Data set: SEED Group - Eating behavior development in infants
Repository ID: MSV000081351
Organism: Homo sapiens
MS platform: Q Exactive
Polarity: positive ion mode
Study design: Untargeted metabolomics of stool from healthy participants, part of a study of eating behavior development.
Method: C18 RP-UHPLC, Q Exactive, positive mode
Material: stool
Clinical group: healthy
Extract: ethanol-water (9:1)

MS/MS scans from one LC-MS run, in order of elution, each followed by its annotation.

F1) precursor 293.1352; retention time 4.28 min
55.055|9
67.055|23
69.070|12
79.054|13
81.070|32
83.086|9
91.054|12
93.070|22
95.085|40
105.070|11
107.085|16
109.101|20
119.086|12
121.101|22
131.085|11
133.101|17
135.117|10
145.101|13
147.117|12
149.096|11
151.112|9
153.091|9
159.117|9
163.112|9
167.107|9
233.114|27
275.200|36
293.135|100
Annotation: Ion C14H22NaO5+, likely [M+Na]+ of C14H22O5; structure open. (p = 0.94)

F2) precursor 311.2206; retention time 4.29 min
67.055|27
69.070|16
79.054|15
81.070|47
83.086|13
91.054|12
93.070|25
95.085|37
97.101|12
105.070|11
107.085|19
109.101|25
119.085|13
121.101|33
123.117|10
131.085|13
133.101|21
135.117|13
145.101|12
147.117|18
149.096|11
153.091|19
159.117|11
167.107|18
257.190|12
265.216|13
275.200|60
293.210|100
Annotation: The ion is C18H31O4+. (p = 1.00)

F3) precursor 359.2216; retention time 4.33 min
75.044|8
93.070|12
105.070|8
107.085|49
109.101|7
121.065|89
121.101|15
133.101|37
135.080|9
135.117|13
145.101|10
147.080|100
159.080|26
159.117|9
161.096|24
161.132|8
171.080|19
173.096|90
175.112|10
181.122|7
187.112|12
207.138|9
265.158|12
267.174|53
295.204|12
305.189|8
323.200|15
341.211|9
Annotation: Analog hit: prednisolone | CC12C=CC(=O)C=C1CCC1C2C(O)CC2(C)C1CCC2(O)C(=O)CO | [M+H-H2O]+ | delta +16.0313 | +CH4. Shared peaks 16, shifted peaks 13. That gives C22H31O4+. Treat the relationship as a lead only.

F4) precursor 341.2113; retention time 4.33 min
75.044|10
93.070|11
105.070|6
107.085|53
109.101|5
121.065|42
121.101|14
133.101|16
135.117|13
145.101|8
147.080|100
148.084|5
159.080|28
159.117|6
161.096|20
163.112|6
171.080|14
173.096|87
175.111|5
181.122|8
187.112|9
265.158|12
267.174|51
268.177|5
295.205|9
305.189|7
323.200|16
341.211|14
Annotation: The ion is C22H29O3+. Likely class: Steroids and steroid derivatives. (p = 1.00).
Ranked candidates for C22H30O4 [M+H-H2O]+: Bendigole A, CC(C(=O)O)C1CCC2C3CCC4=CC(=O)C=CC4(C)C3CC(O)C12C: 0.06; 9alpha-hydroxy-3-oxo-23,24-bisnorchola-1,4-dien-22-oate, CC(C(=O)O)C1CCC2C3CCC4=CC(=O)C=CC4(C)C3(O)CCC12C: 0.05; CC(C(=O)O)C1CCC2C3CC(O)C4=CC(=O)C=CC4(C)C3CCC12C: 0.03; something else: 0.86

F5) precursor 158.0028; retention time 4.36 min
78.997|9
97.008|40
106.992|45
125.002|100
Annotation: No annotation.

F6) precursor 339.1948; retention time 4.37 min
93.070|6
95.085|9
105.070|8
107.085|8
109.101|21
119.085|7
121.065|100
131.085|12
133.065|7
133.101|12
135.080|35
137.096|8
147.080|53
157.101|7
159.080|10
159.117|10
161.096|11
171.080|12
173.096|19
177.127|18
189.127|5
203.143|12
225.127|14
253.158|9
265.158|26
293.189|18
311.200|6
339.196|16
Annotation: Fragment formulas: 265.158 C19H21O+, 173.096 C12H13O+, 147.080 C10H11O+, 135.080 C9H11O+, 121.065 C8H9O+, 109.101 C8H13+. Level 3: related to the [M+H]+ ion of 17alpha-Ethinylestradiol-3-methylether, C#CC1(O)CCC2C3CCc4cc(OC)ccc4C3CCC21C, with +CO (+27.9949 Da). 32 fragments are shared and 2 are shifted. Likely C22H26O3, observed as [M+H]+. Treat the relationship as a lead only.

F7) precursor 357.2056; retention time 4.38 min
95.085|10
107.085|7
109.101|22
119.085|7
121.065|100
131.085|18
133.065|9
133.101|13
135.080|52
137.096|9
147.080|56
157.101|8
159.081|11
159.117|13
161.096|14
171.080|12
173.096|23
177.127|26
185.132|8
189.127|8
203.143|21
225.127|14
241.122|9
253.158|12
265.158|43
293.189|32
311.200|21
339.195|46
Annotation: Peaks explained: 339.195 C22H27O3+, 147.080 C10H11O+, 135.080 C9H11O+, 121.065 C8H9O+. The ion is C22H29O4+. (p = 1.00)

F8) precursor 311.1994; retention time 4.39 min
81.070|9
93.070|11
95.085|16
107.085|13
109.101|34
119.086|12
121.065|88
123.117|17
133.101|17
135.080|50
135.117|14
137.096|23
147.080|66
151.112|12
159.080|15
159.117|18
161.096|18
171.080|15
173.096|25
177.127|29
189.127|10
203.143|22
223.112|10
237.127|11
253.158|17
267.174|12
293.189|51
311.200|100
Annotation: The ion is C21H27O2+. Likely class: Steroids and steroid derivatives. (p = 1.00) Co-elutes with F7, which gives this ion as a fragment: possibly formed in the source.

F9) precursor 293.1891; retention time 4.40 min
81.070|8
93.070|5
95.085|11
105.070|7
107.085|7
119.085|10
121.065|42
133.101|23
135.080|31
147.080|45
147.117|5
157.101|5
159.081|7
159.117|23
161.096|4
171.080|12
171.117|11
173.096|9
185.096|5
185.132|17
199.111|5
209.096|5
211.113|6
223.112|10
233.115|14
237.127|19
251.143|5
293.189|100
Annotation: The ion is C21H25O+. (p = 1.00).
Ranked candidates: 17alpha-Ethinylestradiol-3-methylether, C#CC1(O)CCC2C3CCc4cc(OC)ccc4C3CCC21C as [M+H-H2O]+: 0.13; C#CC1=CCC2C3CCc4cc(OC)ccc4C3CCC12C as [M+H]+: 0.06; CC=C1CC2C3CCc4cc(OC)ccc4C3CCC2(C)C1=O as [M+H-H2O]+: 0.04; COc1ccc2c(c1)CCC1C2CCC2(C)C3(O)C=CC12CC3 as [M+H-H2O]+: 0.04; something else: 0.73

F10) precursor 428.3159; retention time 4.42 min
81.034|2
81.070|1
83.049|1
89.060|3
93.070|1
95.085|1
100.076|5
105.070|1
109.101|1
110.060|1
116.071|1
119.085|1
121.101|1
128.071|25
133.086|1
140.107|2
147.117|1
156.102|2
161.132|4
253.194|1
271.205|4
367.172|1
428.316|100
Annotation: Peaks explained: 271.205 C19H27O+, 161.132 C12H17+, 128.071 C6H10NO2+, 100.076 C5H10NO+. Ion C27H42NO3+, likely [M+H]+ of C27H41NO3; structure open. (p = 0.75)

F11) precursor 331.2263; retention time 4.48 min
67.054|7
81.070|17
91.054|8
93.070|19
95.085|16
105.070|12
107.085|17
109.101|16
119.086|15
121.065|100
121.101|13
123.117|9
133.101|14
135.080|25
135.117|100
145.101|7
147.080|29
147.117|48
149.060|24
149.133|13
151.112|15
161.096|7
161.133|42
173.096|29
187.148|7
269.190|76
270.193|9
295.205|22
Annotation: Fragments: 269.190 C19H25O+, 161.133 C12H17+, 147.117 C11H15+, 147.080 C10H11O+, 135.117 C10H15+, 121.065 C8H9O+. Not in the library, but it fragments like Boldenone (CC12C=CC(=O)C=C1CCC1C2CCC2(C)C(O)CCC12) offset by +44.0262 = +C2H4O. 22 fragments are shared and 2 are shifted. Ion C21H31O3+, neutral C21H30O3. The formula is firmer than the structure.

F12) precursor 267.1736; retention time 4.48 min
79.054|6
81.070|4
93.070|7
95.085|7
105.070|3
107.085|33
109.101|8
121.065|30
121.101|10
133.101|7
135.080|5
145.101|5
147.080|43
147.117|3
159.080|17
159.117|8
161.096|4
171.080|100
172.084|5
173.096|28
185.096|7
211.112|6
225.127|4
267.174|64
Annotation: The ion is C19H23O+. (p = 1.00)

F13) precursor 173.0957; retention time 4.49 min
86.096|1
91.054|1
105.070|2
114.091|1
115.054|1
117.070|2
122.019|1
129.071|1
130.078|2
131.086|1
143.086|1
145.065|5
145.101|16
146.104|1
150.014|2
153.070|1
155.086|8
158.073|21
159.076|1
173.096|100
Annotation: The ion is C12H13O+. (p = 0.99)

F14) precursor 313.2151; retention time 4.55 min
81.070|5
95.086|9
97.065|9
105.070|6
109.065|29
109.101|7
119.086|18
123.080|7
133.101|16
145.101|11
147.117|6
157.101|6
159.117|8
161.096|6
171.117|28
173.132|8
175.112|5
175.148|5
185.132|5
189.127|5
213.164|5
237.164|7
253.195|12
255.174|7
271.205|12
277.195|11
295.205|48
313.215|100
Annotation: The ion is C21H29O2+. (p = 1.00)

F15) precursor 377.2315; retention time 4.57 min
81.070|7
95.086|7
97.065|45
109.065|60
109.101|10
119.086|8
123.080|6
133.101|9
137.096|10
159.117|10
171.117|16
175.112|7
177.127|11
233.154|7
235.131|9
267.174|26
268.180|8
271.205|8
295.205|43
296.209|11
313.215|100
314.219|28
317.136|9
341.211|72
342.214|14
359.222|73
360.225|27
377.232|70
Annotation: The ion is C22H33O5+. (p = 0.99)

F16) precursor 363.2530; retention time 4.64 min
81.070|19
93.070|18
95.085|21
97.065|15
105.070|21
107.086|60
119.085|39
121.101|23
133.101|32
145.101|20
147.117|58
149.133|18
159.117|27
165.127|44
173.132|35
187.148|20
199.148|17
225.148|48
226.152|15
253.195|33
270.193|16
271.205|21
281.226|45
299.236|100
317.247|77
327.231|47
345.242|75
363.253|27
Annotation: Ion C22H35O4+, likely [M+H]+ of C22H34O4; structure open. (p = 0.80)

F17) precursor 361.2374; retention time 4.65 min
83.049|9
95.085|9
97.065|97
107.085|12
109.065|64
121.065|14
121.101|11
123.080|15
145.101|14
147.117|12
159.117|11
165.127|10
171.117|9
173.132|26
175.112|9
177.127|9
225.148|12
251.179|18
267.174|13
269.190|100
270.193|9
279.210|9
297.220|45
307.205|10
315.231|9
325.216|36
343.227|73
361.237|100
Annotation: The ion is C22H33O4+. Likely class: Steroids and steroid derivatives. (p = 1.00)

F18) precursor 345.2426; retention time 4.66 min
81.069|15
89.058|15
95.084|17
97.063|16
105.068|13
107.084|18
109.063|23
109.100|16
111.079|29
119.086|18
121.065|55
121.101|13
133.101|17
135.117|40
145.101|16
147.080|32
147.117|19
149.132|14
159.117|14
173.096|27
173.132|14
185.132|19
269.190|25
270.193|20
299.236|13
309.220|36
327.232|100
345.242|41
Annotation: The ion is C22H33O3+. (p = 1.00) Co-elutes with F16, which gives this ion as a fragment: possibly formed in the source.

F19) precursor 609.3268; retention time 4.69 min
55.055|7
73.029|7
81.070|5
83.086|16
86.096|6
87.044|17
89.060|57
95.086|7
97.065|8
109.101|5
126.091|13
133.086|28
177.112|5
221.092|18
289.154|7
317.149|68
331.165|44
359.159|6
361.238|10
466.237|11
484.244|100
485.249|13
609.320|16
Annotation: Ion C33H45N4O7+, likely [M+H]+ of C33H44N4O7; structure open. Likely class: Tetrapyrroles and derivatives. (p = 0.93)

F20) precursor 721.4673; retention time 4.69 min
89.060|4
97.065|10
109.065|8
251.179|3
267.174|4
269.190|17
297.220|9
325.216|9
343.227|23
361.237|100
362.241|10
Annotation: The ion is C44H65O8+. (p = 0.94)

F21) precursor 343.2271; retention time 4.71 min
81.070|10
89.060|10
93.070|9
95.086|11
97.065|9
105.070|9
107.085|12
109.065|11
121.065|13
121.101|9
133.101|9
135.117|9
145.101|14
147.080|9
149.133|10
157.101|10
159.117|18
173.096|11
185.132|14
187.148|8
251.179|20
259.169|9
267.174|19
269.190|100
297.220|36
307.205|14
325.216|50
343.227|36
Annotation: The ion is C22H31O3+. (p = 1.00) Possibly an in-source product of F17.

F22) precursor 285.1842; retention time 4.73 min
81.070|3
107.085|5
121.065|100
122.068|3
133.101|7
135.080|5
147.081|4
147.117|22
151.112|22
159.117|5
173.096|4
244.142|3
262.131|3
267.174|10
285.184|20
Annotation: Fragment formulas: 151.112 C10H15O+, 147.117 C11H15+, 121.065 C8H9O+. C19H24O2, seen as [M+H]+. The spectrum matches Androsta-1,4-Dien-3,17-Dione, CC12C=CC(=O)C=C1CCC1C2CCC2(C)C(=O)CCC12 (MSI level 2).
